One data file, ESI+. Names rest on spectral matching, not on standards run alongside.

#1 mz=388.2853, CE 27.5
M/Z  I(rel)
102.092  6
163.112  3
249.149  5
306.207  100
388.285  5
Tentative composition C24H38NO3+. RT = 1.0 min.
Fragment ions: 102.092 C5H12NO+ | 249.149 C15H21O3+ | 306.207 C18H28NO3+ | 388.285 C24H38NO3+ (precursor)

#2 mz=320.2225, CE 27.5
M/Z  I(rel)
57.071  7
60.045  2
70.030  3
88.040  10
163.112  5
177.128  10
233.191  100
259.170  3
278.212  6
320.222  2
Ion formula C19H30NO3+; adduct and structure open. RT = 1.1 min.
Fragment ions: 57.071 C4H9+ | 88.040 C3H6NO2+ | 163.112 C11H15O+ | 177.128 C12H17O+ | 233.191 C16H25O+ | 278.212 C17H28NO2+ | 320.222 C19H30NO3+ (precursor)

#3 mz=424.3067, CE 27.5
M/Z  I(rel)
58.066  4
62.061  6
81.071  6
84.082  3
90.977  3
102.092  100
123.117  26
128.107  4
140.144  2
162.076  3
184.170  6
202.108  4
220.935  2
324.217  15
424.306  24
Ion formula C24H42NO5+; adduct and structure open. RT = 0.9 min.
Fragment ions: 58.066 C3H8N+ | 62.061 C2H8NO+ | 81.071 C6H9+ | 102.092 C5H12NO+ | 123.117 C9H15+ | 128.107 C7H14NO+ | 184.170 C11H22NO+ | 324.217 C18H30NO4+ | 424.306 C24H42NO5+ (precursor)

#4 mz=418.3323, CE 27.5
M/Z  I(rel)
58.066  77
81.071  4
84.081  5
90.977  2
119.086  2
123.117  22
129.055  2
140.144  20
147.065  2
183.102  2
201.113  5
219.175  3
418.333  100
Ion C26H44NO3+, likely [M+H]+ of C26H43NO3; structure open. RT = 1.1 min.
Ranked candidates for C26H43NO3 [M+H]+: CC1(C)CC(OC(=O)CCc2cc(C(C)(C)C)c(O)c(C(C)(C)C)c2)CC(C)(C)N1, p=0.45 | CC1(C)CC(OC(=O)CC(c2ccc(O)c(C(C)(C)C)c2)C(C)(C)C)CC(C)(C)N1, p=0.04 | CC(C(=O)OC1CC(C)(C)NC(C)(C)C1)c1cc(C(C)(C)C)c(O)c(C(C)(C)C)c1, p=0.04 | none of these, p=0.47
Fragment ions: 58.066 C3H8N+ | 81.071 C6H9+ | 84.081 C5H10N+ | 123.117 C9H15+ | 140.144 C9H18N+ | 418.333 C26H44NO3+ (precursor)

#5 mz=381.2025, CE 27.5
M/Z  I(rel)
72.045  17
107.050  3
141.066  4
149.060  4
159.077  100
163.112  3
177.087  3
Ion C19H29N2O6+, likely [M+H]+ of C19H28N2O6; structure open. RT = 1.1 min.
Fragment ions: 72.045 C3H6NO+ | 149.060 C9H9O2+ | 159.077 C6H11N2O3+

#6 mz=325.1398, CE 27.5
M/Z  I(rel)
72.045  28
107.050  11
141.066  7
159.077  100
Tentative composition C15H21N2O6+. RT = 1.1 min.
Fragment ions: 72.045 C3H6NO+ | 107.050 C7H7O+ | 141.066 C6H9N2O2+ | 159.077 C6H11N2O3+

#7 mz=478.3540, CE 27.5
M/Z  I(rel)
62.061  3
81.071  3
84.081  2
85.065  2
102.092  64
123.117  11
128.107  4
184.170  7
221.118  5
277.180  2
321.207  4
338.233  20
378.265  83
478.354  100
Formula only (level 4): C28H47NO5, [M+H]+. RT = 0.9 min.
Fragment ions: 102.092 C5H12NO+ | 123.117 C9H15+ | 128.107 C7H14NO+ | 184.170 C11H22NO+ | 221.118 C13H17O3+ | 321.207 C19H29O4+ | 338.233 C19H32NO4+ | 378.265 C22H36NO4+ | 478.354 C28H48NO5+ (precursor)

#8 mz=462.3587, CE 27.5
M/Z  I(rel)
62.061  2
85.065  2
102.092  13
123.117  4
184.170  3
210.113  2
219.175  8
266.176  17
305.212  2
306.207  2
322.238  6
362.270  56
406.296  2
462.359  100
Ion formula C28H48NO4+; adduct and structure open. RT = 1.0 min.
Fragment ions: 102.092 C5H12NO+ | 123.117 C9H15+ | 184.170 C11H22NO+ | 219.175 C15H23O+ | 266.176 C15H24NO3+ | 322.238 C19H32NO3+ | 362.270 C22H36NO3+ | 462.359 C28H48NO4+ (precursor)

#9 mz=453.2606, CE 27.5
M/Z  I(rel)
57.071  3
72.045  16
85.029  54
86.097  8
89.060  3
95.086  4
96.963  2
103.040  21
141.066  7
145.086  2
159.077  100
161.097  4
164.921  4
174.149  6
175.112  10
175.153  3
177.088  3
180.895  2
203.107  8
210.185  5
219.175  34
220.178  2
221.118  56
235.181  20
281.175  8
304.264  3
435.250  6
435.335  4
Ion C23H37N2O7+; neutral C23H36N2O7, RDBE 7; structure open. RT = 1.1 min.
Fragment ions: 72.045 C3H6NO+ | 85.029 C4H5O2+ | 86.097 C5H12N+ | 103.040 C4H7O3+ | 141.066 C6H9N2O2+ | 159.077 C6H11N2O3+ | 174.149 C9H20NO2+ | 175.112 C12H15O+ | 203.107 C13H15O2+ | 210.185 C13H24NO+ | 219.175 C15H23O+ | 221.118 C13H17O3+ | 235.181 C14H23N2O+ | 281.175 C16H25O4+ | 435.250 C23H35N2O6+

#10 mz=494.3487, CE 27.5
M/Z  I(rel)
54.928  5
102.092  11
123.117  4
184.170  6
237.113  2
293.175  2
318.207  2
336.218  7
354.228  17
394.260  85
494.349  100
Tentative composition C28H48NO6+. RT = 1.0 min.
Fragment ions: 102.092 C5H12NO+ | 123.117 C9H15+ | 184.170 C11H22NO+ | 336.218 C19H30NO4+ | 354.228 C19H32NO5+ | 394.260 C22H36NO5+ | 494.349 C28H48NO6+ (precursor)

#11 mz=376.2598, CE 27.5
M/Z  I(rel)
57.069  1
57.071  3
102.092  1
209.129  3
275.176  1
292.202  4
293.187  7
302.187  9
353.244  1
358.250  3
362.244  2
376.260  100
Ion formula C21H34N3O3+; adduct and structure open. RT = 1.1 min.
Fragment ions: 57.071 C4H9+ | 102.092 C5H12NO+ | 209.129 C11H17N2O2+ | 275.176 C16H23N2O2+ | 292.202 C16H26N3O2+ | 293.187 C16H25N2O3+ | 302.187 C17H24N3O2+ | 358.250 C21H32N3O2+ | 362.244 C20H32N3O3+ | 376.260 C21H34N3O3+ (precursor)

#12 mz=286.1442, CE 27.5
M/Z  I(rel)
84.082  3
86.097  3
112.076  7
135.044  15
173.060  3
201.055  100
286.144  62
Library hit: Piperine; C17H19NO3; [M+H]+; O=C(C=CC=Cc1ccc2c(c1)OCO2)N1CCCCC1. Compound class: Alkaloids and derivatives. RT = 1.0 min.
Fragment ions: 84.082 C5H10N+ tetrahydropyridinium (piperidine type) | 86.097 C5H12N+ | 112.076 C6H10NO+ | 135.044 C8H7O2+ | 173.060 C11H9O2+ | 201.055 C12H9O3+ | 286.144 C17H20NO3+ (precursor)

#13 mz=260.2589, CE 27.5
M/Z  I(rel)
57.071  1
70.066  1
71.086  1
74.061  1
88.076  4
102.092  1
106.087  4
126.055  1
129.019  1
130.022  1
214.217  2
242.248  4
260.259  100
Ion formula C15H34NO2+; adduct and structure open. RT = 1.0 min.
Fragment ions: 57.071 C4H9+ | 71.086 C5H11+ | 214.217 C13H28NO+ | 242.248 C15H32NO+ | 260.259 C15H34NO2+ (precursor)

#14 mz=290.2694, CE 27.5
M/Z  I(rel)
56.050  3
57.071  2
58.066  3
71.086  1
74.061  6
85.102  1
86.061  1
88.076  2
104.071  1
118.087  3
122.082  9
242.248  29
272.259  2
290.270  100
Ion C16H36NO3+, likely [M+H]+ of C16H35NO3; structure open. Likely class: Organonitrogen compounds. RT = 1.3 min.
Ranked candidates for C16H35NO3 [M+H]+: N,N-bis(2-hydroxyethyl)dodecan-1-amine oxide, CCCCCCCCCCCC[N+]([O-])(CCO)CCO, p=0.49 | none of these, p=0.51
Fragment ions: 56.050 C3H6N+ | 57.071 C4H9+ | 58.066 C3H8N+ | 71.086 C5H11+ | 74.061 C3H8NO+ | 86.061 C4H8NO+ | 88.076 C4H10NO+ | 118.087 C5H12NO2+ | 122.082 C4H12NO3+ | 242.248 C15H32NO+ | 272.259 C16H34NO2+ | 290.270 C16H36NO3+ (precursor)

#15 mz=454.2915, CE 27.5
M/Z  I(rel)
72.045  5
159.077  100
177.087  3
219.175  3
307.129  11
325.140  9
Ion C23H40N3O6+, likely [M+NH4]+ of C23H36N2O6; structure open. Likely class: Carboxylic acids and derivatives. RT = 1.1 min.
Ranked candidates for C23H36N2O6 [M+NH4]+: CC(C)(C)c1cc(CCC(=O)OCCNC(=O)C(=O)NCCO)cc(C(C)(C)C)c1O (in silico), p=0.23 | none of these, p=0.77
Fragment ions: 72.045 C3H6NO+ | 159.077 C6H11N2O3+ | 325.140 C15H21N2O6+

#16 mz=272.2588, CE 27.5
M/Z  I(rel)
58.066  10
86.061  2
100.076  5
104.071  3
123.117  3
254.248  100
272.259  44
Ion C16H34NO2+, likely [M+H]+ of C16H33NO2; structure open. RT = 1.2 min.
Ranked candidates for C16H33NO2 [M+H]+: CCCCCCCCCCCCN1CCOC(O)C1 (in silico), p=0.11 | none of these, p=0.89
Fragment ions: 58.066 C3H8N+ | 100.076 C5H10NO+ | 254.248 C16H32NO+ | 272.259 C16H34NO2+ (precursor)

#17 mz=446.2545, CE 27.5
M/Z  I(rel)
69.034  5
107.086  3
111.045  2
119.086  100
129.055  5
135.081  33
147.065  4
Ion formula C25H36NO6+; adduct and structure open. RT = 1.1 min.
Fragment ions: 69.034 C4H5O+ | 119.086 C9H11+ | 129.055 C6H9O3+ | 135.081 C9H11O+

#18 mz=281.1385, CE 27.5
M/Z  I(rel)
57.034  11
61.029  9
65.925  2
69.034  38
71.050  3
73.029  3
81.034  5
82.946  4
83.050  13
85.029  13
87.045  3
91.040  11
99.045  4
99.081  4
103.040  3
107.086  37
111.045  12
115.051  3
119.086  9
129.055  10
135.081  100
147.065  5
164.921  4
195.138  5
Ion formula C15H21O5+; adduct and structure open. RT = 1.2 min.
Ranked candidates for C15H22O6 [M+H-H2O]+: Cc1ccc(C2OC(CO)C(O)C(C(O)CO)O2)cc1C, p=0.27 | Cc1ccc(C2OCC(O)C(C(O)C(O)CO)O2)cc1C, p=0.09 | Cc1ccc(C2OCC(O)C(C(O)C(O)CO)O2)c(C)c1, p=0.07 | none of these, p=0.57
Fragment ions: 57.034 C3H5O+ | 61.029 C2H5O2+ | 69.034 C4H5O+ | 81.034 C5H5O+ | 83.050 C5H7O+ | 85.029 C4H5O2+ | 91.040 C3H7O3+ | 99.081 C6H11O+ | 107.086 C8H11+ | 111.045 C6H7O2+ | 119.086 C9H11+ | 129.055 C6H9O3+ | 135.081 C9H11O+ | 147.065 C6H11O4+ | 195.138 C12H19O2+

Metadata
Sample origin: Homo sapiens
MS platform: Thermo Q Exactive Orbitrap
Sample: clinical group: healthy; material: adipose tissue; extract: acetonitrile phase (polar lipids); sample source: Abdominal WAT; extraction phase: ACN; chromatography: Reversed phase; Thermo Accucore C18 (150 x 2.1mm,2.6um)
Data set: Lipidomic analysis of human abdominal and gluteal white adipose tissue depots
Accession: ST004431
